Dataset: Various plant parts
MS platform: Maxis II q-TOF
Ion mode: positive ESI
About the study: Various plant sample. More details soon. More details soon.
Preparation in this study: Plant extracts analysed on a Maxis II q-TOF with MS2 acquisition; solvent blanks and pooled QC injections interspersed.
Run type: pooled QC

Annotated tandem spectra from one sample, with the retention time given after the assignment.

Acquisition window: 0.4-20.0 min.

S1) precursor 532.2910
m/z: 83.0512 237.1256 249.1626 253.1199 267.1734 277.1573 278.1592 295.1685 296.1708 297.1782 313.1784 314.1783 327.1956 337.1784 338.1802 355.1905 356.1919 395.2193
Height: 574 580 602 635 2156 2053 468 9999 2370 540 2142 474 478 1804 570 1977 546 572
Ion C29H42NO8+, likely [M+NH4]+ of C29H38O8; structure open. Likely class: Prenol lipids. Elutes at 8.3 min.
Fragment ions: m/z 395.2193 C25H31O4+ | m/z 355.1905 C22H27O4+ | m/z 337.1784 C22H25O3+ | m/z 327.1956 C21H27O3+ | m/z 314.1783 C12H28NO8+ | m/z 313.1784 C20H25O3+ | m/z 295.1685 C20H23O2+ | m/z 277.1573 C20H21O+ | m/z 267.1734 C19H23O+ | m/z 253.1199 C17H17O2+ | m/z 249.1626 C19H21+ | m/z 237.1256 C17H17O+

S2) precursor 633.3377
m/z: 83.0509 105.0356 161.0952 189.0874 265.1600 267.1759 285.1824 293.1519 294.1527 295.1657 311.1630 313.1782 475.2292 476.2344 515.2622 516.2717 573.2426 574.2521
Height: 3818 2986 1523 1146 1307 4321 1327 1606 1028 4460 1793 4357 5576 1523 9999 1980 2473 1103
Ion formula C33H49N2O10+; adduct and structure open. This ion alone may not settle the call. Elutes at 7.8 min.
Fragment ions: m/z 516.2717 C32H38NO5+ | m/z 294.1527 C12H24NO7+ | m/z 267.1759 C19H23O+ | m/z 265.1600 C19H21O+ | m/z 189.0874 C7H13N2O4+ | m/z 161.0952 C11H13O+

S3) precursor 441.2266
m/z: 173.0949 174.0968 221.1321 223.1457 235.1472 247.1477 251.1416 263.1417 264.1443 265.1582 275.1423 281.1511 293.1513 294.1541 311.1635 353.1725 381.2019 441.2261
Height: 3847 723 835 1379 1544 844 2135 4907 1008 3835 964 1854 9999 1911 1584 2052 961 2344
Ion formula C26H33O6+; adduct and structure open. Elutes at 7.6 min.
Fragment ions: m/z 441.2261 C26H33O6+ (precursor) | m/z 381.2019 C24H29O4+ loss of C2H4O2 | m/z 353.1725 C22H25O4+ loss of C4H8O2 | m/z 311.1635 C20H23O3+ | m/z 293.1513 C20H21O2+ | m/z 281.1511 C19H21O2+ | m/z 275.1423 C20H19O+ | m/z 265.1582 C19H21O+ | m/z 263.1417 C19H19O+ | m/z 251.1416 C18H19O+ | m/z 247.1477 C19H19+ | m/z 235.1472 C18H19+ | m/z 223.1457 C17H19+ | m/z 221.1321 C17H17+ | m/z 173.0949 C12H13O+

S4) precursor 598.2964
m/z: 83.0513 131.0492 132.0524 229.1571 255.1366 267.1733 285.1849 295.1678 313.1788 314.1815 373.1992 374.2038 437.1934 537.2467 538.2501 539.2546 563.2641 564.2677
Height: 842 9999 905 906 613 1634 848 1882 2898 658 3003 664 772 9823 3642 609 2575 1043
Ion C33H44NO9+, likely [M+NH4]+ of C33H40O9; structure open. Elutes at 7.4 min.
Fragment ions: m/z 563.2641 C33H39O8+ loss of H2O + NH3 | m/z 537.2467 C31H37O8+ loss of C2H7NO | m/z 437.1934 C26H29O6+ | m/z 373.1992 C22H29O5+ | m/z 313.1788 C20H25O3+ | m/z 295.1678 C20H23O2+ | m/z 285.1849 C19H25O2+ | m/z 267.1733 C19H23O+ | m/z 255.1366 C17H19O2+ | m/z 229.1571 C16H21O+ | m/z 131.0492 C9H7O+

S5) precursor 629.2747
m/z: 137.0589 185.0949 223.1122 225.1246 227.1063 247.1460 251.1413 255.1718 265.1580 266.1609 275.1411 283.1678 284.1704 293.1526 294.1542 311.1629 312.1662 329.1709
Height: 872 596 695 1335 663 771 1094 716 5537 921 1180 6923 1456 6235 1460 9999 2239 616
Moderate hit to Resiniferatoxin, C=C(C)C12CC(C)C34OC(Cc5ccccc5)(OC1C3C=C(COC(=O)Cc1ccc(O)c(OC)c1)CC1(O)C(=O)C(C)=CC14)O2; C37H40O9 as [M+H]+. The formula is firmer than the structure. Compound class: Lipids and lipid-like molecules > Prenol lipids. Elutes at 7.6 min.
Fragment ions: m/z 311.1629 C20H23O3+ | m/z 293.1526 C20H21O2+ | m/z 283.1678 C19H23O2+ | m/z 275.1411 C20H19O+ | m/z 265.1580 C19H21O+ | m/z 255.1718 C18H23O+ | m/z 251.1413 C18H19O+ | m/z 247.1460 C19H19+ | m/z 227.1063 C15H15O2+ | m/z 225.1246 C16H17O+ | m/z 223.1122 C16H15O+ | m/z 185.0949 C13H13O+ | m/z 137.0589 C8H9O2+

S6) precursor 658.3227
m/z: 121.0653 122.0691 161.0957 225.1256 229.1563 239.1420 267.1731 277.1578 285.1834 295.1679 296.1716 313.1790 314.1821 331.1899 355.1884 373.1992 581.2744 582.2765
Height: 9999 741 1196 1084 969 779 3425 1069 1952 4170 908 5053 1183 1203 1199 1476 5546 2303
Ion C35H48NO11+, likely [M+NH4]+ of C35H44O11; structure open. Elutes at 7.6 min.
Fragment ions: m/z 581.2744 C33H41O9+ loss of C2H7NO2 | m/z 373.1992 C22H29O5+ | m/z 355.1884 C22H27O4+ | m/z 331.1899 C20H27O4+ | m/z 313.1790 C20H25O3+ | m/z 295.1679 C20H23O2+ | m/z 285.1834 C19H25O2+ | m/z 277.1578 C20H21O+ | m/z 267.1731 C19H23O+ | m/z 239.1420 C17H19O+ | m/z 229.1563 C16H21O+ | m/z 225.1256 C16H17O+ | m/z 161.0957 C11H13O+ | m/z 121.0653 C8H9O+

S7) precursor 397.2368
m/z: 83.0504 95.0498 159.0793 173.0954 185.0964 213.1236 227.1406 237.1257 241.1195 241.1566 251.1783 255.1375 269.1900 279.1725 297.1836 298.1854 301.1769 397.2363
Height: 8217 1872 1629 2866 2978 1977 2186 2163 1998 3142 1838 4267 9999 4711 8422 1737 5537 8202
Ion formula C25H33O4+; adduct and structure open. Elutes at 7.7 min.
Fragment ions: m/z 397.2363 C25H33O4+ (precursor) | m/z 301.1769 C19H25O3+ loss of C6H8O | m/z 297.1836 C20H25O2+ | m/z 279.1725 C20H23O+ | m/z 269.1900 C19H25O+ | m/z 255.1375 C17H19O2+ | m/z 251.1783 C19H23+ | m/z 241.1566 C17H21O+ | m/z 241.1195 C16H17O2+ | m/z 237.1257 C17H17O+ | m/z 227.1406 C16H19O+ | m/z 185.0964 C13H13O+ | m/z 173.0954 C12H13O+ | m/z 159.0793 C11H11O+ | m/z 95.0498 C6H7O+ | m/z 83.0504 C5H7O+
Structure candidates for C25H34O5 [M+H-H2O]+, most likely first: 0.10 CC(C)=CCCC1(C)C=CC(OC(=O)C=C(C)C)C(C)(O)C=CC(=O)C(C=O)=CC1 | 0.90 something else

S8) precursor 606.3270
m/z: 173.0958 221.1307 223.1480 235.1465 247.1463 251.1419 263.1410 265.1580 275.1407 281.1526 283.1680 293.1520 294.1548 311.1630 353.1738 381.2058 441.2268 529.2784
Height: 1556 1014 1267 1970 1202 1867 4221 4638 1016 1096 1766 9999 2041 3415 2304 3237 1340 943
Ion C32H48NO10+, likely [M+NH4]+ of C32H44O10; structure open. Elutes at 8.4 min.
Fragment ions: m/z 529.2784 C30H41O8+ loss of C2H7NO2 | m/z 441.2268 C26H33O6+ | m/z 381.2058 C24H29O4+ | m/z 353.1738 C22H25O4+ | m/z 311.1630 C20H23O3+ | m/z 293.1520 C20H21O2+ | m/z 283.1680 C19H23O2+ | m/z 281.1526 C19H21O2+ | m/z 275.1407 C20H19O+ | m/z 265.1580 C19H21O+ | m/z 263.1410 C19H19O+ | m/z 251.1419 C18H19O+ | m/z 247.1463 C19H19+ | m/z 235.1465 C18H19+ | m/z 223.1480 C17H19+ | m/z 221.1307 C17H17+ | m/z 173.0958 C12H13O+

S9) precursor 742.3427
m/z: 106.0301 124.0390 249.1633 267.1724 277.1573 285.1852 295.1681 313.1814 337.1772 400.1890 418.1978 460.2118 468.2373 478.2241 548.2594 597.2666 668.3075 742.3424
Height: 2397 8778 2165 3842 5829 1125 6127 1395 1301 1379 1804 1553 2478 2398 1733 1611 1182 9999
Ion C39H52NO13+, likely [M+H]+ of C39H51NO13; structure open. Elutes at 7.8 min.
Fragment ions: m/z 742.3424 C39H52NO13+ (precursor) | m/z 668.3075 C36H46NO11+ loss of C3H6O2 | m/z 597.2666 C33H41O10+ | m/z 548.2594 C32H38NO7+ | m/z 468.2373 C27H34NO6+ | m/z 400.1890 C26H26NO3+ | m/z 337.1772 C22H25O3+ | m/z 295.1681 C20H23O2+ | m/z 285.1852 C19H25O2+ | m/z 277.1573 C20H21O+ | m/z 267.1724 C19H23O+ | m/z 249.1633 C19H21+ | m/z 124.0390 C6H6NO2+ | m/z 106.0301 C6H4NO+

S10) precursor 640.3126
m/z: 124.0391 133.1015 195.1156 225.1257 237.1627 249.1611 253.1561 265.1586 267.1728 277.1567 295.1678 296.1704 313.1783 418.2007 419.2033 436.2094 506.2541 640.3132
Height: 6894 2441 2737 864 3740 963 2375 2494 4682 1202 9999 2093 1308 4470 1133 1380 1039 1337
Ion C35H46NO10+, likely [M+H]+ of C35H45NO10; structure open. Likely class: Carboxylic acids and derivatives. Elutes at 7.5 min.
Fragment ions: m/z 640.3132 C35H46NO10+ (precursor) | m/z 506.2541 C30H36NO6+ | m/z 436.2094 C26H30NO5+ | m/z 418.2007 C26H28NO4+ | m/z 313.1783 C20H25O3+ | m/z 295.1678 C20H23O2+ | m/z 277.1567 C20H21O+ | m/z 267.1728 C19H23O+ | m/z 265.1586 C19H21O+ | m/z 253.1561 C18H21O+ | m/z 249.1611 C19H21+ | m/z 237.1627 C18H21+ | m/z 225.1257 C16H17O+ | m/z 195.1156 C15H15+ | m/z 133.1015 C10H13+ | m/z 124.0391 C6H6NO2+

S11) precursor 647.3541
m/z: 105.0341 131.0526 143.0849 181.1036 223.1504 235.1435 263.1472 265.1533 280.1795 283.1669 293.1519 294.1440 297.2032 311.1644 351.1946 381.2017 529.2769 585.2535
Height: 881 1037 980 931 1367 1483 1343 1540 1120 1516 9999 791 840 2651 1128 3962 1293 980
Ion formula C34H51N2O10+; adduct and structure open. This ion alone may not settle the call. Elutes at 8.5 min.
Fragment ions: m/z 311.1644 C20H23O3+ | m/z 265.1533 C14H21N2O3+ | m/z 263.1472 C12H23O6+ | m/z 235.1435 C13H19N2O2+ | m/z 143.0849 C11H11+ | m/z 105.0341 C7H5O+

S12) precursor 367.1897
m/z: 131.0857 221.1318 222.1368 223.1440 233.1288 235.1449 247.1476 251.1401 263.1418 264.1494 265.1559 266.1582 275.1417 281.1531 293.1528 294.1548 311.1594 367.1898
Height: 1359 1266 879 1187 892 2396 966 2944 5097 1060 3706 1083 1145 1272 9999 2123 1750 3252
Ion formula C23H27O4+; adduct and structure open. Elutes at 7.6 min.
Fragment ions: m/z 367.1898 C23H27O4+ (precursor) | m/z 293.1528 C20H21O2+ loss of C3H6O2 | m/z 281.1531 C19H21O2+ loss of C4H6O2 | m/z 275.1417 C20H19O+ loss of C3H8O3 | m/z 265.1559 C19H21O+ | m/z 263.1418 C19H19O+ | m/z 251.1401 C18H19O+ | m/z 247.1476 C19H19+ | m/z 235.1449 C18H19+ | m/z 221.1318 C17H17+ | m/z 131.0857 C10H11+

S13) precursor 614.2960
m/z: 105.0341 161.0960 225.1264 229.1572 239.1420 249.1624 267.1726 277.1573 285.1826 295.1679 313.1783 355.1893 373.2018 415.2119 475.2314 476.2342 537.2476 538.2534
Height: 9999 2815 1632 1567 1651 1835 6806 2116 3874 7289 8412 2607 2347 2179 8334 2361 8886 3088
Ion formula C31H45NNaO10+; adduct and structure open. This ion alone may not settle the call. Elutes at 8.0 min.
Fragment ions: m/z 161.0960 C11H13O+ | m/z 105.0341 C7H5O+

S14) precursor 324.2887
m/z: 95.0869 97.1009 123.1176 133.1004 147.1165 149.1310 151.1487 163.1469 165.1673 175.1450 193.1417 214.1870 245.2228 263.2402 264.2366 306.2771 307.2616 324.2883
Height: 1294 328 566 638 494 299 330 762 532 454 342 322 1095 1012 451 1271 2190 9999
Ion formula C20H38NO2+; adduct and structure open. Elutes at 8.1 min.
Fragment ions: m/z 324.2883 C20H38NO2+ (precursor) | m/z 307.2616 C20H35O2+ loss of NH3 | m/z 306.2771 C20H36NO+ loss of H2O | m/z 163.1469 C12H19+ | m/z 151.1487 C11H19+ | m/z 149.1310 C11H17+ | m/z 147.1165 C11H15+ | m/z 133.1004 C10H13+ | m/z 123.1176 C9H15+ | m/z 97.1009 C7H13+ | m/z 95.0869 C7H11+

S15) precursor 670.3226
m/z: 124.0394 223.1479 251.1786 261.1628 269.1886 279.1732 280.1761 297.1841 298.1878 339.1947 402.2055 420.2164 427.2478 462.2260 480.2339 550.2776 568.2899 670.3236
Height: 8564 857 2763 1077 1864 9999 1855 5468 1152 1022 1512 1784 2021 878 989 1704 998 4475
Ion C36H48NO11+, likely [M+H]+ of C36H47NO11; structure open. Elutes at 7.7 min.
Fragment ions: m/z 670.3236 C36H48NO11+ (precursor) | m/z 568.2899 C32H42NO8+ | m/z 550.2776 C32H40NO7+ | m/z 480.2339 C28H34NO6+ | m/z 462.2260 C28H32NO5+ | m/z 420.2164 C26H30NO4+ | m/z 402.2055 C26H28NO3+ | m/z 339.1947 C22H27O3+ | m/z 297.1841 C20H25O2+ | m/z 279.1732 C20H23O+ | m/z 269.1886 C19H25O+ | m/z 261.1628 C20H21+ | m/z 251.1786 C19H23+ | m/z 223.1479 C17H19+ | m/z 124.0394 C6H6NO2+

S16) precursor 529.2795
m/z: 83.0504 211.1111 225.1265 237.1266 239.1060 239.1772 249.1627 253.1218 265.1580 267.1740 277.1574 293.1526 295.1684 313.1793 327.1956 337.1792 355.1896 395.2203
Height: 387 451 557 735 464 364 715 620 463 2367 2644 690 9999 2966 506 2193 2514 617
Ion formula C30H41O8+; adduct and structure open. Likely class: Prenol lipids. Elutes at 8.4 min.
Fragment ions: m/z 395.2203 C25H31O4+ | m/z 355.1896 C22H27O4+ | m/z 337.1792 C22H25O3+ | m/z 327.1956 C21H27O3+ | m/z 313.1793 C20H25O3+ | m/z 295.1684 C20H23O2+ | m/z 293.1526 C20H21O2+ | m/z 277.1574 C20H21O+ | m/z 267.1740 C19H23O+ | m/z 265.1580 C19H21O+ | m/z 253.1218 C17H17O2+ | m/z 249.1627 C19H21+ | m/z 239.1060 C16H15O2+ | m/z 237.1266 C17H17O+ | m/z 225.1265 C16H17O+ | m/z 211.1111 C15H15O+

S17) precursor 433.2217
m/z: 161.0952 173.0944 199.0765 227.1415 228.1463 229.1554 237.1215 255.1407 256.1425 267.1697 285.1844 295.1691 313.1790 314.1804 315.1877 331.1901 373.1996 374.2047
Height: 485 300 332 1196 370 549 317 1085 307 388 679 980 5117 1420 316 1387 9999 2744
Ion C24H33O7+, likely [M+H]+ of C24H32O7; structure open. Elutes at 7.5 min.
Fragment ions: m/z 373.1996 C22H29O5+ loss of C2H4O2 | m/z 331.1901 C20H27O4+ | m/z 313.1790 C20H25O3+ | m/z 295.1691 C20H23O2+ | m/z 285.1844 C19H25O2+ | m/z 255.1407 C10H23O7+ | m/z 227.1415 C16H19O+ | m/z 161.0952 C11H13O+

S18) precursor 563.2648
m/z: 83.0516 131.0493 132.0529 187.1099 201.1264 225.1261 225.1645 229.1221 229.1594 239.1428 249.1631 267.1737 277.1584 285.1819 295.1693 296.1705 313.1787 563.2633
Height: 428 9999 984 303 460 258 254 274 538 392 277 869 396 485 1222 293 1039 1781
Ion formula C33H39O8+; adduct and structure open. Elutes at 7.5 min.
Fragment ions: m/z 563.2633 C33H39O8+ (precursor) | m/z 313.1787 C20H25O3+ | m/z 295.1693 C20H23O2+ | m/z 285.1819 C19H25O2+ | m/z 267.1737 C19H23O+ | m/z 229.1594 C16H21O+ | m/z 201.1264 C14H17O+ | m/z 131.0493 C9H7O+

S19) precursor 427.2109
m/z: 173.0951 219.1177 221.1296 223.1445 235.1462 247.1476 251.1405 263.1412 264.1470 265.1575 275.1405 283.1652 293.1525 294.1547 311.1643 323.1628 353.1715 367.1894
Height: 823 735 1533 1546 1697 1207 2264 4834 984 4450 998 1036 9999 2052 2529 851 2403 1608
Ion formula C25H31O6+; adduct and structure open. Elutes at 7.5 min.
Fragment ions: m/z 367.1894 C23H27O4+ loss of C2H4O2 | m/z 353.1715 C22H25O4+ loss of C3H6O2 | m/z 323.1628 C21H23O3+ | m/z 311.1643 C20H23O3+ | m/z 293.1525 C20H21O2+ | m/z 275.1405 C20H19O+ | m/z 265.1575 C19H21O+ | m/z 263.1412 C19H19O+ | m/z 251.1405 C18H19O+ | m/z 247.1476 C19H19+ | m/z 235.1462 C18H19+ | m/z 221.1296 C17H17+ | m/z 219.1177 C17H15+ | m/z 173.0951 C12H13O+

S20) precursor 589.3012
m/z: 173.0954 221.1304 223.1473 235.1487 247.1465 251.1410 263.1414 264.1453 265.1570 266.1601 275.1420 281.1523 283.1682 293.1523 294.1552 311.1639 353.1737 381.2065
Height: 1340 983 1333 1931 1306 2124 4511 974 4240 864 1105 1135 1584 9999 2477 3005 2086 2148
Ion formula C32H45O10+; adduct and structure open. This ion alone may not settle the call. Elutes at 8.4 min.
Fragment ions: m/z 381.2065 C24H29O4+ | m/z 353.1737 C22H25O4+ | m/z 311.1639 C20H23O3+ | m/z 293.1523 C20H21O2+ | m/z 283.1682 C19H23O2+ | m/z 281.1523 C19H21O2+ | m/z 275.1420 C20H19O+ | m/z 265.1570 C19H21O+ | m/z 263.1414 C19H19O+ | m/z 251.1410 C18H19O+ | m/z 247.1465 C19H19+ | m/z 235.1487 C18H19+ | m/z 223.1473 C17H19+ | m/z 221.1304 C17H17+ | m/z 173.0954 C12H13O+

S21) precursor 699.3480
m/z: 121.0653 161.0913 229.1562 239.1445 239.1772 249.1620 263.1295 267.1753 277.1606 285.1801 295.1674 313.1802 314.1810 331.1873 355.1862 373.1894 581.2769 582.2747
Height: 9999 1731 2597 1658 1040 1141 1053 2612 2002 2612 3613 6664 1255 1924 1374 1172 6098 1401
Ion formula C37H51N2O11+; adduct and structure open. This ion alone may not settle the call. Elutes at 7.6 min.
Fragment ions: m/z 581.2769 C33H41O9+ | m/z 313.1802 C20H25O3+ | m/z 285.1801 C14H25N2O4+ | m/z 277.1606 C20H21O+ | m/z 267.1753 C19H23O+ | m/z 239.1445 C17H19O+ | m/z 161.0913 C6H13N2O3+ | m/z 121.0653 C8H9O+

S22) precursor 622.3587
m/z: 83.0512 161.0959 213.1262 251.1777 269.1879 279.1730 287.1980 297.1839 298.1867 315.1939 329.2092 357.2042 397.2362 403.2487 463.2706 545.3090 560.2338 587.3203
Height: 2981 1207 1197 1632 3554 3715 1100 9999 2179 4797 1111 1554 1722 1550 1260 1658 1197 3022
Ion C33H52NO10+, likely [M+NH4]+ of C33H48O10; structure open. Elutes at 7.6 min.
Fragment ions: m/z 587.3203 C33H47O9+ loss of H2O + NH3 | m/z 545.3090 C31H45O8+ loss of C2H7NO2 | m/z 463.2706 C26H39O7+ | m/z 403.2487 C24H35O5+ | m/z 397.2362 C25H33O4+ | m/z 357.2042 C22H29O4+ | m/z 329.2092 C21H29O3+ | m/z 315.1939 C20H27O3+ | m/z 297.1839 C20H25O2+ | m/z 287.1980 C19H27O2+ | m/z 279.1730 C20H23O+ | m/z 269.1879 C19H25O+ | m/z 251.1777 C19H23+ | m/z 213.1262 C15H17O+ | m/z 161.0959 C11H13O+

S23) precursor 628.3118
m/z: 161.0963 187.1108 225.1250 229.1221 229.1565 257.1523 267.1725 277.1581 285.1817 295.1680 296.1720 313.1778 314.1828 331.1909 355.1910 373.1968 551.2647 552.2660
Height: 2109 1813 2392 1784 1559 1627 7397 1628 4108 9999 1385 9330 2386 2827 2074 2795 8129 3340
Ion C34H46NO10+, likely [M+NH4]+ of C34H42O10; structure open. Likely class: Prenol lipids. Elutes at 7.9 min.
Fragment ions: m/z 551.2647 C32H39O8+ loss of C2H7NO2 | m/z 373.1968 C22H29O5+ | m/z 355.1910 C22H27O4+ | m/z 331.1909 C20H27O4+ | m/z 313.1778 C20H25O3+ | m/z 295.1680 C20H23O2+ | m/z 285.1817 C19H25O2+ | m/z 277.1581 C20H21O+ | m/z 267.1725 C19H23O+ | m/z 257.1523 C17H21O2+ | m/z 229.1565 C16H21O+ | m/z 229.1221 C15H17O2+ | m/z 225.1250 C16H17O+ | m/z 187.1108 C13H15O+ | m/z 161.0963 C11H13O+

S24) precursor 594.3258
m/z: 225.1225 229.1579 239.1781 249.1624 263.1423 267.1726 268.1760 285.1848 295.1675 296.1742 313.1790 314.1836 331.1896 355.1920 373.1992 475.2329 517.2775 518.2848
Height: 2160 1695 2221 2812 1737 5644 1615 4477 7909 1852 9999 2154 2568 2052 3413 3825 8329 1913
Ion formula C31H48NO10+; adduct and structure open. Likely class: Prenol lipids. Elutes at 8.2 min.
Fragment ions: m/z 517.2775 C29H41O8+ loss of C2H7NO2 | m/z 475.2329 C26H35O8+ | m/z 373.1992 C22H29O5+ | m/z 331.1896 C20H27O4+ | m/z 313.1790 C20H25O3+ | m/z 295.1675 C20H23O2+ | m/z 285.1848 C19H25O2+ | m/z 267.1726 C19H23O+ | m/z 263.1423 C19H19O+ | m/z 249.1624 C19H21+ | m/z 239.1781 C18H23+ | m/z 229.1579 C16H21O+

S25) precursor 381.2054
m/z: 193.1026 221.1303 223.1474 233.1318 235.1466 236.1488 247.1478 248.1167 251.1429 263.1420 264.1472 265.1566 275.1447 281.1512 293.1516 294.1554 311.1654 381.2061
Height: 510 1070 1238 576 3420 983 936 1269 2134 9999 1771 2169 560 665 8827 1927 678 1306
Ion formula C24H29O4+; adduct and structure open. Elutes at 7.5 min.
Fragment ions: m/z 381.2061 C24H29O4+ (precursor) | m/z 311.1654 C20H23O3+ loss of C4H6O | m/z 293.1516 C20H21O2+ loss of C4H8O2 | m/z 281.1512 C19H21O2+ | m/z 275.1447 C20H19O+ | m/z 265.1566 C19H21O+ | m/z 263.1420 C19H19O+ | m/z 251.1429 C18H19O+ | m/z 247.1478 C19H19+ | m/z 235.1466 C18H19+ | m/z 233.1318 C18H17+ | m/z 223.1474 C17H19+ | m/z 221.1303 C17H17+ | m/z 193.1026 C15H13+

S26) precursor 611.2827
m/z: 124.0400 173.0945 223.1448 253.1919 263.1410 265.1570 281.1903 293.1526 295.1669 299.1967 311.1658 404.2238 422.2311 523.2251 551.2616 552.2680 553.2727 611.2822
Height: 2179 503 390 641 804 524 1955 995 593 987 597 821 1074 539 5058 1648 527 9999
Ion C32H44NaO10+, likely [M+Na]+ of C32H44O10; structure open. Elutes at 8.4 min.
Fragment ions: m/z 611.2822 C32H44NaO10+ (precursor) | m/z 551.2616 C30H40NaO8+ loss of C2H4O2 | m/z 523.2251 C28H36NaO8+ loss of C4H8O2
